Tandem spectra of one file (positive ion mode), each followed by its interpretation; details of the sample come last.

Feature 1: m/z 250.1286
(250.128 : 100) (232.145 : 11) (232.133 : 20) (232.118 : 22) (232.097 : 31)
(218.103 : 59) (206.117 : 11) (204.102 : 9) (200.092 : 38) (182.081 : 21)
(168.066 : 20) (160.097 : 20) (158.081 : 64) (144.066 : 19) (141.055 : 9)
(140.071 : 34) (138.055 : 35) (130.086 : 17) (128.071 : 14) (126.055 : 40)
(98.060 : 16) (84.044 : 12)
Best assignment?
Ion C10H20NO6+, likely [M+H]+ of C10H19NO6; structure open. Likely class: Organooxygen compounds. Observed at 405 s.
Peak assignments: 84.044 C4H6NO+; 98.060 C5H8NO+; 126.055 C6H8NO2+; 128.071 C6H10NO2+; 130.086 C6H12NO2+; 138.055 C7H8NO2+; 140.071 C7H10NO2+; 141.055 C7H9O3+; 144.066 C6H10NO3+; 158.081 C7H12NO3+ (loss of C3H8O3); 160.097 C7H14NO3+ (loss of C3H6O3); 168.066 C8H10NO3+ (loss of C2H10O3); 182.081 C9H12NO3+ (loss of CH8O3); 200.092 C9H14NO4+ (loss of CH6O2); 218.103 C9H16NO5+ (loss of CH4O); 232.118 C10H18NO5+ (loss of H2O); 250.128 C10H20NO6+ (precursor)

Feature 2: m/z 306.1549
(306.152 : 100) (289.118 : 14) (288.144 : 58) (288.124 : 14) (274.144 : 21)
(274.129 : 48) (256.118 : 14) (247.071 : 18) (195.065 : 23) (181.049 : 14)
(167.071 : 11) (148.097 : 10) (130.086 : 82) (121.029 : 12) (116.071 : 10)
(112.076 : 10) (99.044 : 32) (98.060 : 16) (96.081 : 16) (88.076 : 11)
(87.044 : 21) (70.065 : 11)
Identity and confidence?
Best ion formula, uncertain: C13H24NO7+. Observed at 411 s.
Peak assignments: 70.065 C4H8N+; 87.044 C4H7O2+; 88.076 C4H10NO+; 96.081 C6H10N+; 98.060 C5H8NO+; 99.044 C5H7O2+; 112.076 C6H10NO+; 116.071 C5H10NO2+; 121.029 C7H5O2+; 130.086 C6H12NO2+; 148.097 C6H14NO3+; 167.071 C9H11O3+; 195.065 C10H11O4+; 256.118 C12H18NO5+ (loss of CH6O2); 274.129 C12H20NO6+ (loss of CH4O); 288.144 C13H22NO6+ (loss of H2O); 306.152 C13H24NO7+ (precursor)

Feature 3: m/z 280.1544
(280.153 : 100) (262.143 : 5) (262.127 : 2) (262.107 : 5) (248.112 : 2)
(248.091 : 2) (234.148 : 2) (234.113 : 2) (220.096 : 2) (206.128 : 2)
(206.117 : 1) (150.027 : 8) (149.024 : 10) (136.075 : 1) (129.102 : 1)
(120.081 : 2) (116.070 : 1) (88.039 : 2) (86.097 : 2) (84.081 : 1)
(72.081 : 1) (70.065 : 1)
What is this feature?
The ion is C15H22NO4+. Observed at 412 s.
Peak assignments: 70.065 C4H8N+; 72.081 C4H10N+; 84.081 C5H10N+; 86.097 C5H12N+; 88.039 C3H6NO2+; 116.070 C5H10NO2+; 120.081 C8H10N+; 136.075 C8H10NO+; 149.024 C8H5O3+; 206.117 C12H16NO2+ (loss of C3H6O2); 220.096 C12H14NO3+ (loss of C3H8O); 234.113 C13H16NO3+ (loss of C2H6O); 234.148 C14H20NO2+ (loss of CH2O2); 262.143 C15H20NO3+ (loss of H2O); 280.153 C15H22NO4+ (precursor)

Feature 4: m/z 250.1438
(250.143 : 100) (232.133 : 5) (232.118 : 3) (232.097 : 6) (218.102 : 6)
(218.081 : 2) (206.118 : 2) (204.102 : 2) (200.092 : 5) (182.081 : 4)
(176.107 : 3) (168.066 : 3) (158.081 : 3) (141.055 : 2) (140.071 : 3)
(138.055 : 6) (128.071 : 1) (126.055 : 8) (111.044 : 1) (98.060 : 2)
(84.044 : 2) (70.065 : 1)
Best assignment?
The ion is C14H20NO3+. Observed at 412 s.
Peak assignments: 70.065 C4H8N+; 84.044 C4H6NO+; 98.060 C5H8NO+; 111.044 C6H7O2+; 126.055 C6H8NO2+; 128.071 C6H10NO2+; 138.055 C7H8NO2+; 140.071 C7H10NO2+; 141.055 C7H9O3+; 158.081 C7H12NO3+ (loss of C7H8); 168.066 C8H10NO3+ (loss of C6H10); 176.107 C11H14NO+ (loss of C3H6O2); 182.081 C9H12NO3+ (loss of C5H8); 204.102 C12H14NO2+ (loss of C2H6O); 206.118 C12H16NO2+ (loss of C2H4O); 232.133 C14H18NO2+ (loss of H2O); 250.143 C14H20NO3+ (precursor)

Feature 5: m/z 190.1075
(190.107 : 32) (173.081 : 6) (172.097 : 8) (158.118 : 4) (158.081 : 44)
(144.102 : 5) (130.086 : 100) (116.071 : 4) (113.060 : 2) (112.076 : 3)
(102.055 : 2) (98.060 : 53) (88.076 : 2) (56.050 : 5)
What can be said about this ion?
The ion is C8H16NO4+. Likely class: Carboxylic acids and derivatives. Observed at 406 s.
Peak assignments: 56.050 C3H6N+; 98.060 C5H8NO+ (loss of C3H8O3); 130.086 C6H12NO2+ (loss of C2H4O2); 144.102 C7H14NO2+ (loss of CH2O2); 158.081 C7H12NO3+ (loss of CH4O); 172.097 C8H14NO3+ (loss of H2O); 173.081 C8H13O4+ (loss of NH3); 190.107 C8H16NO4+ (precursor)

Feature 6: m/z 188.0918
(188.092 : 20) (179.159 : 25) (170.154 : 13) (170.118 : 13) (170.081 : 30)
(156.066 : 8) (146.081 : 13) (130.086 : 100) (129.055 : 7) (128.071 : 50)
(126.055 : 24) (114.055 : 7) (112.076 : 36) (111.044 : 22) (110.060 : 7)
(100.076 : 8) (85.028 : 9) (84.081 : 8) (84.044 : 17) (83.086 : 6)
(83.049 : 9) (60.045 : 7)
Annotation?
The ion is C8H14NO4+. Observed at 407 s.
Peak assignments: 60.045 C2H6NO+; 83.049 C5H7O+; 83.086 C6H11+; 84.044 C4H6NO+; 84.081 C5H10N+; 85.028 C4H5O2+; 100.076 C5H10NO+ (loss of C3H4O3); 110.060 C6H8NO+ (loss of C2H6O3); 111.044 C6H7O2+ (loss of C2H7NO2); 112.076 C6H10NO+ (loss of C2H4O3); 114.055 C5H8NO2+ (loss of C3H6O2); 126.055 C6H8NO2+ (loss of C2H6O2); 128.071 C6H10NO2+ (loss of C2H4O2); 129.055 C6H9O3+ (loss of C2H5NO); 130.086 C6H12NO2+ (loss of C2H2O2); 146.081 C6H12NO3+ (loss of C2H2O); 156.066 C7H10NO3+ (loss of CH4O); 170.081 C8H12NO3+ (loss of H2O); 188.092 C8H14NO4+ (precursor)

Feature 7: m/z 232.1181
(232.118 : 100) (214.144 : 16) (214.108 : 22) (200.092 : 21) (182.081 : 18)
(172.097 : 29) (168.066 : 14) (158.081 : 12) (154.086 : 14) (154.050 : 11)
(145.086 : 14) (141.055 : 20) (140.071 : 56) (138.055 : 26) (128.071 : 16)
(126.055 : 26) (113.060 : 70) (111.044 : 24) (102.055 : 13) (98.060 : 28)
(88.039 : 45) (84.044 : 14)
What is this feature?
The ion is C10H18NO5+. Observed at 407 s.
Peak assignments: 84.044 C4H6NO+; 88.039 C3H6NO2+; 98.060 C5H8NO+; 102.055 C4H8NO2+; 111.044 C6H7O2+; 113.060 C6H9O2+; 126.055 C6H8NO2+; 128.071 C6H10NO2+; 138.055 C7H8NO2+ (loss of C3H10O3); 140.071 C7H10NO2+ (loss of C3H8O3); 141.055 C7H9O3+ (loss of C3H9NO2); 145.086 C7H13O3+ (loss of C3H5NO2); 154.050 C7H8NO3+ (loss of C3H10O2); 154.086 C8H12NO2+ (loss of C2H6O3); 158.081 C7H12NO3+ (loss of C3H6O2); 168.066 C8H10NO3+ (loss of C2H8O2); 172.097 C8H14NO3+ (loss of C2H4O2); 182.081 C9H12NO3+ (loss of CH6O2); 200.092 C9H14NO4+ (loss of CH4O); 214.108 C10H16NO4+ (loss of H2O); 232.118 C10H18NO5+ (precursor)

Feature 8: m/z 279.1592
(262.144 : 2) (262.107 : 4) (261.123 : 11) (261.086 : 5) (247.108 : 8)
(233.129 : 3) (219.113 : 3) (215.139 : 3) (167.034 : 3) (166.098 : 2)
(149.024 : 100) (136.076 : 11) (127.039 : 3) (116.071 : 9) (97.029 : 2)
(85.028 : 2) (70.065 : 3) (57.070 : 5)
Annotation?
Ion C16H23O4+, likely [M+H]+ of C16H22O4; structure open. Likely class: Benzene and substituted derivatives. Observed at 413 s.
Peak assignments: 57.070 C4H9+; 149.024 C8H5O3+
Chance of each structure for C16H22O4 [M+H]+: 0.32 Dibutyl phthalate, CCCCOC(=O)c1ccccc1C(=O)OCCCC; 0.08 Octyl hydrogen phthalate, CCCCCCCCOC(=O)c1ccccc1C(=O)O; 0.05 Diisobutyl phthalate, CC(C)COC(=O)c1ccccc1C(=O)OCC(C)C; 0.03 Butyl isobutyl phthalate, CCCCOC(=O)c1ccccc1C(=O)OCC(C)C; 0.52 none of these

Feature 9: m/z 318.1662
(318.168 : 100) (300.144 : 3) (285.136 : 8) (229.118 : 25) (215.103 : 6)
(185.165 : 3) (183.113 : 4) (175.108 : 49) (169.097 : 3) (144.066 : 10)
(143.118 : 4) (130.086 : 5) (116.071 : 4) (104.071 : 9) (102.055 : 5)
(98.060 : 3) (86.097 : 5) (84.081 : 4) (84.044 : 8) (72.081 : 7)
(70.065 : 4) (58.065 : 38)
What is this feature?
Ion C13H24N3O6+, likely [M+H]+ of C13H23N3O6; structure open. Observed at 408 s.
Peak assignments: 58.065 C3H8N+; 70.065 C4H8N+; 72.081 C4H10N+; 84.044 C4H6NO+; 84.081 C5H10N+; 86.097 C5H12N+; 98.060 C5H8NO+; 102.055 C4H8NO2+; 104.071 C4H10NO2+; 116.071 C5H10NO2+; 130.086 C6H12NO2+; 143.118 C7H15N2O+; 144.066 C6H10NO3+; 169.097 C8H13N2O2+; 175.108 C7H15N2O3+; 183.113 C9H15N2O2+; 185.165 C10H21N2O+; 215.103 C9H15N2O4+; 229.118 C10H17N2O4+ (loss of C3H7NO2); 318.168 C13H24N3O6+ (precursor)

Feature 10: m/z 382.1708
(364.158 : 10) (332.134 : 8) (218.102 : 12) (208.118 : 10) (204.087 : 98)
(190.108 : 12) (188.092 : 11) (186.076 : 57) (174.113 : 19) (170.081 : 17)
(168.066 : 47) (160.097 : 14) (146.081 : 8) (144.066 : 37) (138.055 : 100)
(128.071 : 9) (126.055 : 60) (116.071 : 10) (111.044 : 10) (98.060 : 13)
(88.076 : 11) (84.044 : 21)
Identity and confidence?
Ion C15H28NO10+, likely [M+H]+ of C15H27NO10; structure open. Likely class: Organooxygen compounds. Observed at 405 s.
Peak assignments: 84.044 C4H6NO+; 88.076 C4H10NO+; 98.060 C5H8NO+; 111.044 C6H7O2+; 116.071 C5H10NO2+; 126.055 C6H8NO2+; 128.071 C6H10NO2+; 138.055 C7H8NO2+; 144.066 C6H10NO3+; 146.081 C6H12NO3+; 160.097 C7H14NO3+; 168.066 C8H10NO3+; 170.081 C8H12NO3+; 174.113 C8H16NO3+; 186.076 C8H12NO4+; 188.092 C8H14NO4+; 190.108 C8H16NO4+; 204.087 C8H14NO5+; 208.118 C8H18NO5+; 218.102 C9H16NO5+; 332.134 C14H22NO8+ (loss of CH6O2)

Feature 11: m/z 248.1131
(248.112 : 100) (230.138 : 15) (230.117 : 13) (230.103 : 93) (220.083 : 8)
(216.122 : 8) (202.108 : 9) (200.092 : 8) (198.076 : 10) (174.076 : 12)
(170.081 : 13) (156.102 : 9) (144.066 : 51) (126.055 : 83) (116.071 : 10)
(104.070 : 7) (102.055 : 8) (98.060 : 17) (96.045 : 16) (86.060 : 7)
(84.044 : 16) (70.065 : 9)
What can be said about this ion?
The ion is C10H18NO6+. Observed at 404 s.
Peak assignments: 70.065 C4H8N+; 84.044 C4H6NO+; 86.060 C4H8NO+; 96.045 C5H6NO+; 98.060 C5H8NO+; 102.055 C4H8NO2+; 104.070 C4H10NO2+; 116.071 C5H10NO2+; 126.055 C6H8NO2+; 144.066 C6H10NO3+; 156.102 C8H14NO2+ (loss of C2H4O4); 170.081 C8H12NO3+ (loss of C2H6O3); 174.076 C7H12NO4+ (loss of C3H6O2); 198.076 C9H12NO4+ (loss of CH6O2); 200.092 C9H14NO4+ (loss of CH4O2); 202.108 C9H16NO4+ (loss of CH2O2); 220.083 C8H14NO6+ (loss of C2H4); 230.103 C10H16NO5+ (loss of H2O); 248.112 C10H18NO6+ (precursor)

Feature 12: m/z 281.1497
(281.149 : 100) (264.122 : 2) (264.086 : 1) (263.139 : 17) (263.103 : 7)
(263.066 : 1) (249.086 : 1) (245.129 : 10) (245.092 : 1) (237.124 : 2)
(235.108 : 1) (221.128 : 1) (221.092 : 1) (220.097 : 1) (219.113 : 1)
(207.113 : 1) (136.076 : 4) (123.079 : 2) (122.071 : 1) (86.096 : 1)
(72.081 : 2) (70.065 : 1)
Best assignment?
The ion is C14H21N2O4+. Observed at 411 s.
Peak assignments: 70.065 C4H8N+; 72.081 C4H10N+; 86.096 C5H12N+; 136.076 C8H10NO+; 207.113 C11H15N2O2+ (loss of C3H6O2); 219.113 C12H15N2O2+ (loss of C2H6O2); 220.097 C12H14NO3+ (loss of C2H7NO); 221.092 C11H13N2O3+ (loss of C3H8O); 221.128 C12H17N2O2+ (loss of C2H4O2); 235.108 C12H15N2O3+ (loss of C2H6O); 237.124 C12H17N2O3+ (loss of C2H4O); 245.129 C14H17N2O2+ (loss of 2 H2O); 263.139 C14H19N2O3+ (loss of H2O); 281.149 C14H21N2O4+ (precursor)

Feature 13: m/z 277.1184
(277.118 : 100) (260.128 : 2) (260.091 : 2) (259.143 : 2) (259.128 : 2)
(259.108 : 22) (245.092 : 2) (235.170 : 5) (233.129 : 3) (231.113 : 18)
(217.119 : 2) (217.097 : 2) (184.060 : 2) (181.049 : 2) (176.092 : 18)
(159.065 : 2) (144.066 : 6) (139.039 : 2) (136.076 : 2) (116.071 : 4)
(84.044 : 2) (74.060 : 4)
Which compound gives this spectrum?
Ion C14H17N2O4+, likely [M+H]+ of C14H16N2O4; structure open. Observed at 412 s.
Peak assignments: 74.060 C3H8NO+; 84.044 C4H6NO+; 116.071 C5H10NO2+; 136.076 C8H10NO+; 139.039 C7H7O3+; 144.066 C6H10NO3+; 159.065 C7H11O4+; 181.049 C9H9O4+ (loss of C5H8N2); 184.060 C8H10NO4+ (loss of C6H7N); 217.097 C12H13N2O2+ (loss of C2H4O2); 231.113 C13H15N2O2+ (loss of CH2O2); 233.129 C13H17N2O2+ (loss of CO2); 245.092 C13H13N2O3+ (loss of CH4O); 259.108 C14H15N2O3+ (loss of H2O); 260.091 C14H14NO4+ (loss of NH3); 277.118 C14H17N2O4+ (precursor)

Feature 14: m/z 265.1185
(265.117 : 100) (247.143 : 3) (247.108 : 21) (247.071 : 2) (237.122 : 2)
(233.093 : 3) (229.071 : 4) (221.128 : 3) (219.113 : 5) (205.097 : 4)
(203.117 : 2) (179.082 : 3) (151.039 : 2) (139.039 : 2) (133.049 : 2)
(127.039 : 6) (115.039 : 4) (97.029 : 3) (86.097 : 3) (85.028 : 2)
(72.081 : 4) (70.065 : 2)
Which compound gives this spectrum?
The ion is C13H17N2O4+. Observed at 409 s.
Peak assignments: 70.065 C4H8N+; 72.081 C4H10N+; 85.028 C4H5O2+; 86.097 C5H12N+; 97.029 C5H5O2+; 115.039 C5H7O3+; 127.039 C6H7O3+; 133.049 C5H9O4+; 139.039 C7H7O3+; 151.039 C8H7O3+; 179.082 C9H11N2O2+ (loss of C4H6O2); 205.097 C11H13N2O2+ (loss of C2H4O2); 219.113 C12H15N2O2+ (loss of CH2O2); 221.128 C12H17N2O2+ (loss of CO2); 233.093 C12H13N2O3+ (loss of CH4O); 247.108 C13H15N2O3+ (loss of H2O); 265.117 C13H17N2O4+ (precursor)

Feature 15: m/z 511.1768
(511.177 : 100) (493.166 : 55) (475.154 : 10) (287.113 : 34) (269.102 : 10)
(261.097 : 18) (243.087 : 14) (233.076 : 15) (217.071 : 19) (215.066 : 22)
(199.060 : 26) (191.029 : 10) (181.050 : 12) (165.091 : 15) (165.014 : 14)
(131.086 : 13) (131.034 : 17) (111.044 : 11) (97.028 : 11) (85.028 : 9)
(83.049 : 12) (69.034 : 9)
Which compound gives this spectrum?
C19H22F3N10O4+ fits the precursor and fragments; [M+H]+ of C19H21F3N10O4. Structure not assigned. Observed at 404 s.
Peak assignments: 69.034 C4H5O+; 83.049 C5H7O+; 85.028 C4H5O2+; 97.028 C5H5O2+; 111.044 C6H7O2+; 131.034 C5H7O4+; 131.086 C10H11+; 165.091 C10H13O2+; 181.050 C9H9O4+; 475.154 C19H19F2N9O4+•; 493.166 C19H20F3N10O3+ (loss of H2O); 511.177 C19H22F3N10O4+ (precursor)

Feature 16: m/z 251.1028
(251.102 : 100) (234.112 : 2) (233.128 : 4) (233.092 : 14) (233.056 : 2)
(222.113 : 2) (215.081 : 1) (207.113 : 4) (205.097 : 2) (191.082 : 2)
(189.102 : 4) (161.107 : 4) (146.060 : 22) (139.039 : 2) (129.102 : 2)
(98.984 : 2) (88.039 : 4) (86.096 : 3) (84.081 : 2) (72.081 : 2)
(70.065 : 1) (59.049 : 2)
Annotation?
The ion is C12H15N2O4+. Observed at 410 s.
Peak assignments: 59.049 C3H7O+; 70.065 C4H8N+; 72.081 C4H10N+; 84.081 C5H10N+; 88.039 C3H6NO2+; 139.039 C7H7O3+; 146.060 C9H8NO+; 161.107 C10H13N2+ (loss of C2H2O4); 189.102 C11H13N2O+ (loss of CH2O3); 191.082 C10H11N2O2+ (loss of C2H4O2); 205.097 C11H13N2O2+ (loss of CH2O2); 207.113 C11H15N2O2+ (loss of CO2); 215.081 C12H11N2O2+ (loss of 2 H2O); 233.092 C12H13N2O3+ (loss of H2O); 251.102 C12H15N2O4+ (precursor)

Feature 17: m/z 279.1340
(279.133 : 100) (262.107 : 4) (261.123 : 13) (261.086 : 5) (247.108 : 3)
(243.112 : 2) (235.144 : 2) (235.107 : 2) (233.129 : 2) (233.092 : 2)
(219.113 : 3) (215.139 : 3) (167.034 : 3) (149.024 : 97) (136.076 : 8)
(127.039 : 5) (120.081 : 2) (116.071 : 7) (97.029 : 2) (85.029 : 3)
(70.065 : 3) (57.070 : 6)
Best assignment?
The ion is C14H19N2O4+. Observed at 411 s.
Peak assignments: 57.070 C4H9+; 116.071 C5H10NO2+; 127.039 C6H7O3+; 136.076 C8H10NO+; 149.024 C8H5O3+; 261.123 C14H17N2O3+ (loss of H2O); 262.107 C14H16NO4+ (loss of NH3); 279.133 C14H19N2O4+ (precursor)

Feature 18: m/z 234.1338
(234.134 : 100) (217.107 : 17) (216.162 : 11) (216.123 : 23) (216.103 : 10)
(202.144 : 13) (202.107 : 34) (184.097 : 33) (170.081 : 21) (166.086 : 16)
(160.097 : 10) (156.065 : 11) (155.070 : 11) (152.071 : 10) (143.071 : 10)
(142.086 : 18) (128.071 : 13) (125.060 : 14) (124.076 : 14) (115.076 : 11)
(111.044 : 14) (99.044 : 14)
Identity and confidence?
Ion C10H20NO5+, likely [M+H]+ of C10H19NO5; structure open. Observed at 405 s.
Peak assignments: 99.044 C5H7O2+; 111.044 C6H7O2+; 115.076 C6H11O2+; 124.076 C7H10NO+; 125.060 C7H9O2+; 128.071 C6H10NO2+; 142.086 C7H12NO2+ (loss of C3H8O3); 143.071 C7H11O3+ (loss of C3H9NO2); 152.071 C8H10NO2+ (loss of C2H10O3); 155.070 C8H11O3+ (loss of C2H9NO2); 156.065 C7H10NO3+ (loss of C3H10O2); 160.097 C7H14NO3+ (loss of C3H6O2); 166.086 C9H12NO2+ (loss of CH8O3); 170.081 C8H12NO3+ (loss of C2H8O2); 184.097 C9H14NO3+ (loss of CH6O2); 202.107 C9H16NO4+ (loss of CH4O); 216.123 C10H18NO4+ (loss of H2O); 217.107 C10H17O5+ (loss of NH3); 234.134 C10H20NO5+ (precursor)

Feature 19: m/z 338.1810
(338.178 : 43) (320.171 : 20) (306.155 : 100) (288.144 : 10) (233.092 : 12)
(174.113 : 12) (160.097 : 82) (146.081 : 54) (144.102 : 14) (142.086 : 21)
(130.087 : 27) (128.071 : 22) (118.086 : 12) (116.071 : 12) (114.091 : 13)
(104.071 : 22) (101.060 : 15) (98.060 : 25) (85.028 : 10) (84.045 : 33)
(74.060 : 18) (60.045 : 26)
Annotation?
The ion is C14H28NO8+. Likely class: Organooxygen compounds. Observed at 410 s.
Peak assignments: 60.045 C2H6NO+; 74.060 C3H8NO+; 84.045 C4H6NO+; 85.028 C4H5O2+; 98.060 C5H8NO+; 101.060 C5H9O2+; 104.071 C4H10NO2+; 114.091 C6H12NO+; 116.071 C5H10NO2+; 118.086 C5H12NO2+; 128.071 C6H10NO2+; 130.087 C6H12NO2+; 142.086 C7H12NO2+; 144.102 C7H14NO2+; 146.081 C6H12NO3+; 160.097 C7H14NO3+; 174.113 C8H16NO3+; 288.144 C13H22NO6+ (loss of CH6O2); 306.155 C13H24NO7+ (loss of CH4O); 320.171 C14H26NO7+ (loss of H2O); 338.178 C14H28NO8+ (precursor)

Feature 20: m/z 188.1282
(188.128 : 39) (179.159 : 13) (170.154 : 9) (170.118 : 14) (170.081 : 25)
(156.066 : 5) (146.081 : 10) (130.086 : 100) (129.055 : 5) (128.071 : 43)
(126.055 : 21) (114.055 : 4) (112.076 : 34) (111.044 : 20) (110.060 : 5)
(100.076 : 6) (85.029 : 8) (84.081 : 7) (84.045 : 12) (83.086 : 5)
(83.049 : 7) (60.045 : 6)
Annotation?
Ion C9H18NO3+, likely [M+H]+ of C9H17NO3; structure open. Observed at 406 s.
Peak assignments: 60.045 C2H6NO+; 83.049 C5H7O+; 83.086 C6H11+; 84.045 C4H6NO+; 84.081 C5H10N+; 85.029 C4H5O2+; 100.076 C5H10NO+ (loss of C4H8O2); 110.060 C6H8NO+ (loss of C3H10O2); 111.044 C6H7O2+ (loss of C3H11NO); 112.076 C6H10NO+ (loss of C3H8O2); 114.055 C5H8NO2+ (loss of C4H10O); 126.055 C6H8NO2+ (loss of C3H10O); 128.071 C6H10NO2+ (loss of C3H8O); 129.055 C6H9O3+ (loss of C3H9N); 130.086 C6H12NO2+ (loss of C3H6O); 146.081 C6H12NO3+ (loss of C3H6); 170.118 C9H16NO2+ (loss of H2O); 188.128 C9H18NO3+ (precursor)
Chance of each structure for C9H17NO3 [M+H]+: 0.35 CC(=O)CC(C)NCCCC(=O)O; 0.11 CC(=O)CC(C)NC(C)(C)C(=O)O; 0.54 none of these

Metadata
Source given for the study: environmental samples
Method: laboratory 24
Extract: PPL solid-phase extraction
Material: algae extract 45% in marine DOM
Project: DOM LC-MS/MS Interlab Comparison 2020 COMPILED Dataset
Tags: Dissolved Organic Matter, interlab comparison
